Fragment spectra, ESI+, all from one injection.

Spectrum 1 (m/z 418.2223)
73.0658  14% (C4H9O+), 115.0758  80% (C6H11O2+), 133.1016  17% (C10H13+), 157.1013  13% (C12H13+), 173.0961  18% (C12H13O+), 185.1328  33% (C14H17+), 187.1485  13% (C14H19+), 195.1174  11% (C15H15+), 211.1125  13% (C15H15O+), 213.1277  100% (C15H17O+), 214.1314  19%, 241.1223  71% (C16H17O2+), 242.1262  13%, 253.1223  11% (C17H17O2+), 273.1489  18% (C17H21O3+), 336.1598  34% (C21H22NO3+ (C2H10O3 lost)), 354.1701  12% (C21H24NO4+ (C2H8O2 lost)), 382.1642  12%
Assignment: Composition C23H32NO6+; not identified further. (p = 0.99). It comes off at 8.5 min.

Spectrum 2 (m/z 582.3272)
73.0659  19% (C4H9O+), 115.0758  93% (C6H11O2+), 117.0551  53% (C5H9O3+), 132.0660  18%, 135.0809  100% (C9H11O+), 173.0963  73% (C12H13O+), 191.1069  46% (C12H15O2+), 207.1021  16% (C12H15O3+), 209.1171  67% (C12H17O3+), 263.1636  15%, 281.1750  17% (C16H25O4+), 283.1546  51% (C15H23O5+), 319.2418  24% (C24H31+), 337.2527  58% (C24H33O+), 338.2553  15%, 412.2854  36% (C26H38NO3+), 468.3109  37% (C29H42NO4+), 486.3205  21% (C26H46O8+•)
Assignment: Composition C30H48NO10+; not identified further. Likely class: Benzene and substituted derivatives. (p = 0.96). It comes off at 8.5 min.

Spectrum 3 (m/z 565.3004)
73.0658  20% (C4H9O+), 101.0605  12% (C5H9O2+), 115.0758  68% (C6H11O2+), 117.0550  48% (C5H9O3+), 135.0808  100% (C9H11O+), 173.0962  67% (C12H13O+), 185.1326  26% (C14H17+), 191.1071  34% (C12H15O2+), 209.1168  52%, 213.1277  18% (C15H17O+), 239.1069  12% (C16H15O2+), 265.1212  16%, 283.1565  21%, 318.1487  17% (C18H22O5+•), 319.2425  19% (C24H31+), 336.1595  16% (C18H24O6+•), 337.2524  34% (C24H33O+), 412.2843  27% (C23H40O6+•)
Assignment: C30H45O10+; most likely C30H44O10 as [M+H]+. No structure assigned. Likely class: Benzene and substituted derivatives. (p = 0.96). It comes off at 8.5 min.

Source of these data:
Organism: Fusarium fujikuroi
Mass spectrometer: Q Exactive
Material: culture extract
Treatment: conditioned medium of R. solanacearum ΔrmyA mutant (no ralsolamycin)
Medium: low-nitrogen ICI medium (6 mM NH4NO3)
Study: Fusarium
Tags: Co-Culture 10% ICI 100% ICI
